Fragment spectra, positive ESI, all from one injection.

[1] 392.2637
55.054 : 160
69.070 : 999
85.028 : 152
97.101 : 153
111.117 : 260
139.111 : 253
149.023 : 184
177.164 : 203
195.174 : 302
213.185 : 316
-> Ion C19H38NO7+, likely [M+NH4]+ of C19H34O7; structure open. CE 27.5.
Peaks:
- 55.054: C4H7+
- 69.070: C5H9+
- 85.028: C4H5O2+
- 97.101: C7H13+
- 111.117: C8H15+
- 139.111: C9H15O+
- 149.023: C8H5O3+
- 177.164: C13H21+
- 195.174: C13H23O+
- 213.185: C13H25O2+

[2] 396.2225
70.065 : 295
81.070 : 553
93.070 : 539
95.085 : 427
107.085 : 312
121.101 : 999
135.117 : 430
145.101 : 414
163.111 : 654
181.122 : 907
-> Ion formula C17H34NO9+; adduct and structure open. CE 27.5.
Peaks:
- 81.070: C6H9+
- 93.070: C7H9+
- 95.085: C7H11+
- 107.085: C8H11+
- 121.101: C9H13+
- 135.117: C10H15+
- 145.101: C11H13+
- 163.111: C11H15O+
- 181.122: C11H17O2+

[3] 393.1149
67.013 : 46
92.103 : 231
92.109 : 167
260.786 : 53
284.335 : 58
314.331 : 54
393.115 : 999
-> No confident match or formula. CE 27.5.

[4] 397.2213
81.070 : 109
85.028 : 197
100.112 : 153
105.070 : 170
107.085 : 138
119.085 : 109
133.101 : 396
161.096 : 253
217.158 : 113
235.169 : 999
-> Ion C21H33O7+, likely [M+H]+ of C21H32O7; structure open. CE 27.5.
Peaks:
- 81.070: C6H9+
- 85.028: C4H5O2+
- 105.070: C8H9+
- 107.085: C8H11+
- 119.085: C9H11+
- 133.101: C10H13+
- 161.096: C11H13O+
- 217.158: C15H21O+
- 235.169: C15H23O2+

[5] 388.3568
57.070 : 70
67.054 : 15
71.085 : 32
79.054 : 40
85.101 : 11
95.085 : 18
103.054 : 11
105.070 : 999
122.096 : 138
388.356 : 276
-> C26H45NO, [M+H]+, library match (level 2). SMILES C(=O)(CCCCCCCCCCCCCCCCC)NCCc1ccccc1 Branching and double-bond position are not determined by this spectrum. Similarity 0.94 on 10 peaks. CE 27.5.
Peaks:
- 57.070: C4H9+
- 67.054: C5H7+
- 71.085: C5H11+
- 79.054: C6H7+
- 85.101: C6H13+
- 95.085: C7H11+
- 103.054: C8H7+
- 105.070: C8H9+
- 122.096: C8H12N+
- 388.356: precursor

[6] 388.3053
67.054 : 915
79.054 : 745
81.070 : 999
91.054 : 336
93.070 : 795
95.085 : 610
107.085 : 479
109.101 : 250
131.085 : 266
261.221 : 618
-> Ion formula C21H42NO5+; adduct and structure open. CE 27.5.
Peaks:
- 67.054: C5H7+
- 79.054: C6H7+
- 81.070: C6H9+
- 91.054: C7H7+
- 93.070: C7H9+
- 95.085: C7H11+
- 107.085: C8H11+
- 109.101: C8H13+
- 131.085: C10H11+
- 261.221: C18H29O+

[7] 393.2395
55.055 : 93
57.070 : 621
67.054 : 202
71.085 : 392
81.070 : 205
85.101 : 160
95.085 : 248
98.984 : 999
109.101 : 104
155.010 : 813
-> Ion formula C19H38O6P+; adduct and structure open. Likely class: Glycerophospholipids. CE 27.5.
Chance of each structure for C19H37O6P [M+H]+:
- CPA(16:0/0:0), CCCCCCCCCCCCCCCC(=O)OCC1COP(=O)(O)O1, p=30%
- none of these, p=70%
Peaks:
- 55.055: C4H7+
- 57.070: C4H9+
- 67.054: C5H7+
- 71.085: C5H11+
- 81.070: C6H9+
- 85.101: C6H13+
- 95.085: C7H11+
- 98.984: H4O4P+
- 109.101: C8H13+
- 155.010: C3H8O5P+

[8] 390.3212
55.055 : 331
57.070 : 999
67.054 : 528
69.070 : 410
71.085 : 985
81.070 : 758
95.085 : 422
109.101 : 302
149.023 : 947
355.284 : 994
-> Ion C21H44NO5+, likely [M+NH4]+ of C21H40O5; structure open. CE 27.5.
Peaks:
- 55.055: C4H7+
- 57.070: C4H9+
- 67.054: C5H7+
- 69.070: C5H9+
- 71.085: C5H11+
- 81.070: C6H9+
- 95.085: C7H11+
- 109.101: C8H13+
- 355.284: C21H39O4+ (H2O + NH3 lost)

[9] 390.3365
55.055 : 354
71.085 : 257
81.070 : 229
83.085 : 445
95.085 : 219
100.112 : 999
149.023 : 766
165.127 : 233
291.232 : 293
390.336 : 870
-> Ion formula C25H44NO2+; adduct and structure open. CE 27.5.
Peaks:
- 55.055: C4H7+
- 71.085: C5H11+
- 81.070: C6H9+
- 83.085: C6H11+
- 95.085: C7H11+
- 100.112: C6H14N+
- 165.127: C11H17O+
- 291.232: C19H31O2+ (C6H13N lost)
- 390.336: precursor

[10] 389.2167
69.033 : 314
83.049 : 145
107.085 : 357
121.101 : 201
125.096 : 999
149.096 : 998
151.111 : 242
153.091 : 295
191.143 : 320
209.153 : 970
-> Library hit: icariside B5; C19H32O8; [M+H]+; CC1=CC(=O)CC(C)(C)C1(O)CCC(C)OC1OC(CO)C(O)C(O)C1O. Stereochemistry is not determined. Compound class: Lipids and lipid-like molecules > Fatty Acyls. CE 27.5.
Peaks:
- 83.049: C5H7O+
- 107.085: C8H11+
- 121.101: C9H13+
- 125.096: C8H13O+
- 149.096: C10H13O+
- 151.111: C10H15O+
- 153.091: C9H13O2+
- 191.143: C13H19O+
- 209.153: C13H21O2+

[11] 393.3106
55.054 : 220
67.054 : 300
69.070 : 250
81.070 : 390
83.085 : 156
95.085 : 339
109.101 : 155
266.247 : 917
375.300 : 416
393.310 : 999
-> Ion formula C23H41N2O3+; adduct and structure open. CE 27.5.
Peaks:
- 55.054: C4H7+
- 67.054: C5H7+
- 69.070: C5H9+
- 81.070: C6H9+
- 83.085: C6H11+
- 95.085: C7H11+
- 109.101: C8H13+
- 266.247: C17H32NO+
- 375.300: C23H39N2O2+ (H2O lost)
- 393.310: precursor

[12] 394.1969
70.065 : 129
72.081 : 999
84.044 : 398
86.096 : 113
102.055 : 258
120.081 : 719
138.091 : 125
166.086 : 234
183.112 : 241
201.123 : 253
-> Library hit: Glu-Val-Phe; C19H27N3O6; [M+H]+; C(Cc1ccccc1)(NC(=O)C(NC(=O)C(N)CCC(=O)O)C(C)C)C(=O)O. (Organic Polymers > Polypeptides). CE 27.5.
Peaks:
- 70.065: C4H8N+
- 72.081: C4H10N+ valine immonium
- 84.044: C4H6NO+
- 86.096: C5H12N+
- 102.055: C4H8NO2+
- 120.081: C8H10N+ phenylalanine immonium
- 138.091: C8H12NO+
- 166.086: C9H12NO2+
- 183.112: C9H15N2O2+
- 201.123: C9H17N2O3+

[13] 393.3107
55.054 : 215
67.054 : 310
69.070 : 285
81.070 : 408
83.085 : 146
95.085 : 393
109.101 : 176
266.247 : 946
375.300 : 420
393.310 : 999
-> Ion formula C23H41N2O3+; adduct and structure open. CE 27.5.
Peaks:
- 55.054: C4H7+
- 67.054: C5H7+
- 69.070: C5H9+
- 81.070: C6H9+
- 83.085: C6H11+
- 95.085: C7H11+
- 109.101: C8H13+
- 266.247: C17H32NO+
- 375.300: C23H39N2O2+ (H2O lost)
- 393.310: precursor

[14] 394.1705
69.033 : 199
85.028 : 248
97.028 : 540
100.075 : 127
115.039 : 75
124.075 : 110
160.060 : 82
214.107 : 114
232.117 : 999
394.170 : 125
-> Ion C16H28NO10+, likely [M+H]+ of C16H27NO10; structure open. Likely class: Organooxygen compounds. CE 27.5.
Chance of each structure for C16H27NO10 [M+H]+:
- CC(C)C(C#N)OC1OC(COC2OCC(O)(CO)C2O)C(O)C(O)C1O, p=27%
- none of these, p=73%
Peaks:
- 69.033: C4H5O+
- 85.028: C4H5O2+
- 97.028: C5H5O2+
- 100.075: C5H10NO+
- 115.039: C5H7O3+
- 124.075: C7H10NO+
- 160.060: C6H10NO4+
- 214.107: C10H16NO4+
- 232.117: C10H18NO5+
- 394.170: precursor

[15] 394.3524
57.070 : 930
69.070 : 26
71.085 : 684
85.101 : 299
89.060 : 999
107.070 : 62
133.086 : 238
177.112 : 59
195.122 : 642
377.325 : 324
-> Ion C21H48NO5+, likely [M+NH4]+ of C21H44O5; structure open. Likely class: Organooxygen compounds. CE 27.5.
Chance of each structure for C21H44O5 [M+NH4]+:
- 2-[2-[2-(2-tridecoxyethoxy)ethoxy]ethoxy]ethanol, CCCCCCCCCCCCCOCCOCCOCCOCCO, p=30%
- 2-[2-[2-[2-(11-methyldodecoxy)ethoxy]ethoxy]ethoxy]ethanol, CC(C)CCCCCCCCCCOCCOCCOCCOCCO, p=5%
- none of these, p=65%
Peaks:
- 57.070: C4H9+
- 71.085: C5H11+
- 85.101: C6H13+
- 107.070: C4H11O3+
- 195.122: C8H19O5+
- 377.325: C21H45O5+ (NH3 lost)

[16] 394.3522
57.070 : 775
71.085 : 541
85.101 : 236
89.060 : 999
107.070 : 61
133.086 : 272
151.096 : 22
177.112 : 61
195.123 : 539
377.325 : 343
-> Ion C21H48NO5+, likely [M+NH4]+ of C21H44O5; structure open. Likely class: Organooxygen compounds. CE 27.5.
Chance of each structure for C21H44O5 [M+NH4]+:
- 2-[2-[2-(2-tridecoxyethoxy)ethoxy]ethoxy]ethanol, CCCCCCCCCCCCCOCCOCCOCCOCCO, p=30%
- 2-[2-[2-[2-(11-methyldodecoxy)ethoxy]ethoxy]ethoxy]ethanol, CC(C)CCCCCCCCCCOCCOCCOCCOCCO, p=5%
- none of these, p=65%
Peaks:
- 57.070: C4H9+
- 71.085: C5H11+
- 85.101: C6H13+
- 107.070: C4H11O3+
- 195.123: C8H19O5+
- 377.325: C21H45O5+ (NH3 lost)

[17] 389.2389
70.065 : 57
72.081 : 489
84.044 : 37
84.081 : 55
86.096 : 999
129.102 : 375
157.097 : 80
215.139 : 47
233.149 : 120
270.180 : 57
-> Ion C17H33N4O6+, likely [M+H]+ of C17H32N4O6; structure open. Likely class: Polypeptides. CE 27.5.
Peaks:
- 70.065: C4H8N+
- 72.081: C4H10N+
- 84.081: C5H10N+
- 86.096: C5H12N+
- 129.102: C6H13N2O+
- 157.097: C7H13N2O2+
- 215.139: C10H19N2O3+
- 233.149: C10H21N2O4+
- 270.180: C13H24N3O3+

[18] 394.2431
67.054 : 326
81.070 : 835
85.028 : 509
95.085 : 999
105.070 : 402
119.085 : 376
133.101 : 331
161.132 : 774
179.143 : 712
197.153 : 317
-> Ion C18H36NO8+, likely [M+NH4]+ of C18H32O8; structure open. CE 27.5.
Peaks:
- 67.054: C5H7+
- 81.070: C6H9+
- 85.028: C4H5O2+
- 95.085: C7H11+
- 105.070: C8H9+
- 119.085: C9H11+
- 133.101: C10H13+
- 161.132: C12H17+
- 179.143: C12H19O+
- 197.153: C12H21O2+

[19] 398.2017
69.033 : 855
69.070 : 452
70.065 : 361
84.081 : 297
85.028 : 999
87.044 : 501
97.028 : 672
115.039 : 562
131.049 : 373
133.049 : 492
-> Ion formula C16H32NO10+; adduct and structure open. CE 27.5.
Peaks:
- 69.033: C4H5O+
- 69.070: C5H9+
- 85.028: C4H5O2+
- 87.044: C4H7O2+
- 97.028: C5H5O2+
- 115.039: C5H7O3+
- 131.049: C9H7O+
- 133.049: C5H9O4+

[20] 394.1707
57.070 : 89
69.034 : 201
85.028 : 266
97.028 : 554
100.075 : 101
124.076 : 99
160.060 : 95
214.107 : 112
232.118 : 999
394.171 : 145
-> Ion C16H28NO10+, likely [M+H]+ of C16H27NO10; structure open. Likely class: Organooxygen compounds. CE 27.5.
Chance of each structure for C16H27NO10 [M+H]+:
- CC(C)C(C#N)OC1OC(COC2OCC(O)(CO)C2O)C(O)C(O)C1O, p=27%
- none of these, p=73%
Peaks:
- 57.070: C4H9+
- 69.034: C4H5O+
- 85.028: C4H5O2+
- 97.028: C5H5O2+
- 100.075: C5H10NO+
- 124.076: C7H10NO+
- 160.060: C6H10NO4+
- 214.107: C10H16NO4+
- 232.118: C10H18NO5+
- 394.171: precursor

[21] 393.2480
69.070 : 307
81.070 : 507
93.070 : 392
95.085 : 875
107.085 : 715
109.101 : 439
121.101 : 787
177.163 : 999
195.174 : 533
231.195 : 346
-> Ion C19H37O8+, likely [M+H]+ of C19H36O8; structure open. Likely class: Prenol lipids. CE 27.5.
Peaks:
- 69.070: C5H9+
- 81.070: C6H9+
- 93.070: C7H9+
- 95.085: C7H11+
- 107.085: C8H11+
- 109.101: C8H13+
- 121.101: C9H13+
- 177.163: C13H21+
- 195.174: C13H23O+
- 231.195: C13H27O3+

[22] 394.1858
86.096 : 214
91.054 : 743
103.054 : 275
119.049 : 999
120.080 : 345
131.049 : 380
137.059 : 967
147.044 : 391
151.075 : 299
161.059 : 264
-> Ion formula C20H28NO7+; adduct and structure open. CE 27.5.
Peaks:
- 91.054: C7H7+
- 103.054: C8H7+
- 119.049: C8H7O+
- 131.049: C9H7O+
- 137.059: C8H9O2+
- 147.044: C9H7O2+
- 151.075: C9H11O2+
- 161.059: C10H9O2+

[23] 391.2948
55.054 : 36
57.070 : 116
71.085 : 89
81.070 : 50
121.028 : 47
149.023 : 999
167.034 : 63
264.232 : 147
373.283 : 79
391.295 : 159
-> Ion formula C23H39N2O3+; adduct and structure open. CE 27.5.
Peaks:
- 57.070: C4H9+
- 71.085: C5H11+
- 81.070: C6H9+
- 121.028: C7H5O2+
- 149.023: C8H5O3+
- 264.232: C17H30NO+
- 373.283: C23H37N2O2+ (H2O lost)
- 391.295: precursor

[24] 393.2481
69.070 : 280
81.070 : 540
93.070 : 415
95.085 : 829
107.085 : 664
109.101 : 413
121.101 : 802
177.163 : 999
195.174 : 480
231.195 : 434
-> Ion C19H37O8+, likely [M+H]+ of C19H36O8; structure open. Likely class: Prenol lipids. CE 27.5.
Peaks:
- 69.070: C5H9+
- 81.070: C6H9+
- 93.070: C7H9+
- 95.085: C7H11+
- 107.085: C8H11+
- 109.101: C8H13+
- 121.101: C9H13+
- 177.163: C13H21+
- 195.174: C13H23O+
- 231.195: C13H27O3+

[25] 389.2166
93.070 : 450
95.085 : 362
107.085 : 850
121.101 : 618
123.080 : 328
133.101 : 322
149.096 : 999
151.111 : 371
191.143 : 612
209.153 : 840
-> Ion C19H33O8+, likely [M+H]+ of C19H32O8; structure open. CE 27.5.
Peaks:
- 93.070: C7H9+
- 95.085: C7H11+
- 107.085: C8H11+
- 121.101: C9H13+
- 123.080: C8H11O+
- 133.101: C10H13+
- 149.096: C10H13O+
- 151.111: C10H15O+
- 191.143: C13H19O+
- 209.153: C13H21O2+

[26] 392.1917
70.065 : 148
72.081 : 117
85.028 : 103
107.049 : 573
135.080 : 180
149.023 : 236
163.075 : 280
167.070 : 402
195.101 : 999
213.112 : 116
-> Ion C17H30NO9+, likely [M+NH4]+ of C17H26O9; structure open. CE 27.5.
Chance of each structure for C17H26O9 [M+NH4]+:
- Dihydrosyringin, COc1cc(CCCO)cc(OC)c1OC1OC(CO)C(O)C(O)C1O, p=47%
- none of these, p=53%
Peaks:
- 85.028: C4H5O2+
- 107.049: C7H7O+
- 135.080: C9H11O+
- 149.023: C8H5O3+
- 163.075: C10H11O2+
- 167.070: C9H11O3+
- 195.101: C11H15O3+
- 213.112: C11H17O4+

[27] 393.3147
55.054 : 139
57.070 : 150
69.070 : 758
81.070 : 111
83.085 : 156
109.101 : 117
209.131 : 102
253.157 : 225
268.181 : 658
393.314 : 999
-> Ion formula C28H41O+; adduct and structure open. Likely class: Steroids and steroid derivatives. CE 27.5.
Chance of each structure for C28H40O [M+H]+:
- CC(C)C(C)C=CC(C)C1CC=C2C3=C(CCC21C)C1(C)CCC(=O)C=C1CC3 (in silico), p=10%
- none of these, p=90%
Peaks:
- 55.054: C4H7+
- 57.070: C4H9+
- 69.070: C5H9+
- 81.070: C6H9+
- 83.085: C6H11+
- 109.101: C8H13+
- 209.131: C16H17+
- 268.181: C19H24O+•
- 393.314: precursor

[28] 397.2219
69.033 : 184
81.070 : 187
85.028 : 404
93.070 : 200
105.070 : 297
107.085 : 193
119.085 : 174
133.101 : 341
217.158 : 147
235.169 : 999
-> Ion C21H33O7+, likely [M+H]+ of C21H32O7; structure open. CE 27.5.
Peaks:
- 69.033: C4H5O+
- 81.070: C6H9+
- 85.028: C4H5O2+
- 93.070: C7H9+
- 105.070: C8H9+
- 107.085: C8H11+
- 119.085: C9H11+
- 133.101: C10H13+
- 217.158: C15H21O+
- 235.169: C15H23O2+

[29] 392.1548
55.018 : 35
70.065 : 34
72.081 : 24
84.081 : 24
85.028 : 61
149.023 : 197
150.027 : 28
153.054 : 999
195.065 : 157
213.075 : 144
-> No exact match. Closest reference: 3-[4-methoxy-2-[(2S,3R,4S,5S,6R)-3,4,5-trihydroxy-6-(hydroxymethyl)oxan-2-yl]oxyphenyl]propanoic acid, COc1ccc(CCC(=O)O)c(OC2OC(CO)C(O)C(O)C2O)c1 ([M+NH4]+ 376.1602), shifted by +15.9949 (+O). Formula C16H22O10, [M+NH4]+. Treat the relationship as a lead only. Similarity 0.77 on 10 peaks. CE 27.5.
Peaks:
- 72.081: C4H10N+
- 85.028: C4H5O2+
- 153.054: C8H9O3+
- 195.065: C10H11O4+
- 213.075: C10H13O5+

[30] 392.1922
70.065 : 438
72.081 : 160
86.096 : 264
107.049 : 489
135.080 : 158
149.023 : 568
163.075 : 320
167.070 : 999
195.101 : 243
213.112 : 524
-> Ion formula C17H30NO9+; adduct and structure open. CE 27.5.
Peaks:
- 107.049: C7H7O+
- 135.080: C9H11O+
- 149.023: C8H5O3+
- 163.075: C10H11O2+
- 167.070: C9H11O3+
- 195.101: C11H15O3+
- 213.112: C11H17O4+

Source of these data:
Organism listed for the study: Manihot esculenta
Acquired on: Q Exactive
Study: Reference metabolome of Manihot esculenta, several tissues, redundant spectra removed
